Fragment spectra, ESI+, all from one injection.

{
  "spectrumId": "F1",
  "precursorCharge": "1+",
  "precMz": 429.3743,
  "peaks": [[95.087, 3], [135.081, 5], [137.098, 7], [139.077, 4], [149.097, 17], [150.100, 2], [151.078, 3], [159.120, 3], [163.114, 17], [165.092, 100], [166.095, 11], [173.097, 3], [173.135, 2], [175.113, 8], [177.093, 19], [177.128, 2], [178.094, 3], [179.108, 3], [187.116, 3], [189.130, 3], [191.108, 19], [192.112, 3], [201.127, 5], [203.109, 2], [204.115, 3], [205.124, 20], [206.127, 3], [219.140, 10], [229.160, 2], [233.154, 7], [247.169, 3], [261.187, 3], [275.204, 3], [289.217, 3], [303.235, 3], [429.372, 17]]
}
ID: Ion formula C29H49O2+; adduct and structure open. Class: Prenol lipids. (p = 0.99). tR 639 s.
Peak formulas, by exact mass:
  429.372 C29H49O2+ (precursor)
  233.154 C15H21O2+
  219.140 C14H19O2+
  205.124 C13H17O2+
  201.127 C14H17O+
  191.108 C12H15O2+
  177.093 C11H13O2+
  175.113 C12H15O+
  165.092 C10H13O2+
  163.114 C11H15O+
  149.097 C10H13O+
  137.098 C9H13O+
  135.081 C9H11O+
Possible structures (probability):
  Cc1c(C)c2c(c(C)c1O)C=CC(C)(CCCC(C)CCCC(C)CCCC(C)C)O2 as [M+H]+: 0.12
  Tocopherylquinone, CC1=C(C)C(=O)C(CCC(C)(O)CCCC(C)CCCC(C)CCCC(C)C)=C(C)C1=O as [M+H-H2O]+: 0.09
  Cc1c(C)c2c(c(C)c1O)CCC(C)(CCCC(C)CCCC(C)CCCC(C)(C)O)O2 as [M+H-H2O]+: 0.04
  13-hydroxy-alpha-tocopherol, Cc1c(C)c2c(c(C)c1O)CCC(C)(CCCC(C)CCCC(C)CCCC(C)CO)O2 as [M+H-H2O]+: 0.03
  something else: 0.72

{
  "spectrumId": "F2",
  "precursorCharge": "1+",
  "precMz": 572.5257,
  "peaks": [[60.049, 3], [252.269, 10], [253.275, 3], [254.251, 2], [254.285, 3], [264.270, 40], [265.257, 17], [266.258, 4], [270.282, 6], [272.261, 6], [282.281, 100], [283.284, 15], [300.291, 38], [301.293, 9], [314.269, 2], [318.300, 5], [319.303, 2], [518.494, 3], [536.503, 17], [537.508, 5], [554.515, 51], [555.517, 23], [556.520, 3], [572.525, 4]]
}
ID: Ion C34H70NO5+, likely [M+H]+ of C34H69NO5; structure open. (p = 0.99). tR 637 s.
Peak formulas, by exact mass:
  572.525 C34H70NO5+ (precursor)
  554.515 C34H68NO4+ (H2O lost)
  536.503 C34H66NO3+ (2 H2O lost)
  318.300 C18H40NO3+
  300.291 C18H38NO2+
  282.281 C18H36NO+
  272.261 C16H34NO2+
  270.282 C17H36NO+
  265.257 C18H33O+
  264.270 C18H34N+
  252.269 C17H34N+

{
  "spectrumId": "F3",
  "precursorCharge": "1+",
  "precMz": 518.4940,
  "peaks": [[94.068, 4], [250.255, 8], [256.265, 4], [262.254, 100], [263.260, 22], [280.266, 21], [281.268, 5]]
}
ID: Ion C34H64NO2+, likely [M+H-H2O]+ of C34H65NO3; structure open. Class: Sphingolipids. (p = 0.99). tR 661 s.
Peak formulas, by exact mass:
  280.266 C18H34NO+
  262.254 C18H32N+
  256.265 C16H34NO+
  250.255 C17H32N+

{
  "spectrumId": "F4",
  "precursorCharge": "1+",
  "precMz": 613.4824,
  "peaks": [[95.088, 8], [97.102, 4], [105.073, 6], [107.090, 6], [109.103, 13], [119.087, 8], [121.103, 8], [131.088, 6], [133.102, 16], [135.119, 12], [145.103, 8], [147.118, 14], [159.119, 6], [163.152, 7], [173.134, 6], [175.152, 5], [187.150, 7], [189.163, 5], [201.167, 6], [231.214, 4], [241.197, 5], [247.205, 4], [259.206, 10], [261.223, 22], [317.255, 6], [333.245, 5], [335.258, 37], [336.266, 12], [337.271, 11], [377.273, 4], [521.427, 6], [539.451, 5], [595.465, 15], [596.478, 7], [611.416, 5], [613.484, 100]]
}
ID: Ion C39H65O5+, likely [M+H]+ of C39H64O5; structure open. Class: Glycerolipids. (p = 0.94). tR 608 s.
Peak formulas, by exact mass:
  613.484 C39H65O5+ (precursor)
  539.451 C36H59O3+ (C3H6O2 lost)
  521.427 C32H57O5+ (C7H8 lost)
  377.273 C23H37O4+
  335.258 C21H35O3+
  333.245 C21H33O3+
  261.223 C18H29O+
  259.206 C18H27O+
  247.205 C17H27O+
  241.197 C18H25+
  231.214 C17H27+
  201.167 C15H21+
  189.163 C14H21+
  187.150 C14H19+
  173.134 C13H17+
  159.119 C12H15+
  147.118 C11H15+
  145.103 C11H13+
  135.119 C10H15+
  133.102 C10H13+
  131.088 C10H11+
  121.103 C9H13+
  119.087 C9H11+
  109.103 C8H13+
  97.102 C7H13+
  95.088 C7H11+

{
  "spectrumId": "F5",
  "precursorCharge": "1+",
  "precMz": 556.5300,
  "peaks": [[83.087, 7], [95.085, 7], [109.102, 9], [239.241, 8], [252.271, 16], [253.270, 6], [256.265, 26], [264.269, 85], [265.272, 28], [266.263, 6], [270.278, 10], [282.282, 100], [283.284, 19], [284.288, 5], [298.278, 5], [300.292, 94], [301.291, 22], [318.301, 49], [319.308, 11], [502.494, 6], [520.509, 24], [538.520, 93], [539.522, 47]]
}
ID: Ion formula C34H70NO4+; adduct and structure open. Class: Sphingolipids. (p = 1.00). tR 657 s.
Peak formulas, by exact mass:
  538.520 C34H68NO3+ (H2O lost)
  520.509 C34H66NO2+ (2 H2O lost)
  318.301 C18H40NO3+
  301.291 C22H37+
  300.292 C18H38NO2+
  298.278 C18H36NO2+
  282.282 C18H36NO+
  264.269 C18H34N+
  256.265 C16H34NO+
  252.271 C17H34N+
  239.241 C16H31O+
  109.102 C8H13+
  95.085 C7H11+
  83.087 C6H11+

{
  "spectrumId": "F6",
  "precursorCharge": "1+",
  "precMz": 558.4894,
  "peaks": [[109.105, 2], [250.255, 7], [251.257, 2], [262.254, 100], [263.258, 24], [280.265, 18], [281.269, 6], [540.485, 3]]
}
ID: Ion C36H64NO3+, likely [M+H]+ of C36H63NO3; structure open. Class: Fatty Acyls. (p = 0.90). tR 618 s.
Peak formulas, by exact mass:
  280.265 C18H34NO+
  262.254 C18H32N+
  250.255 C17H32N+

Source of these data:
Source given for the study: food metagenome
Mass spectrometer: maXis
Study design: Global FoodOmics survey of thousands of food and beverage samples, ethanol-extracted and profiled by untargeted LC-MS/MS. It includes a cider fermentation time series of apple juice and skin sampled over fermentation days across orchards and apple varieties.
Extract: ethanol-water
Material: food
Method: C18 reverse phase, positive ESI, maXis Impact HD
Data set: GFOP - Food - Plate1-26;28
Accession: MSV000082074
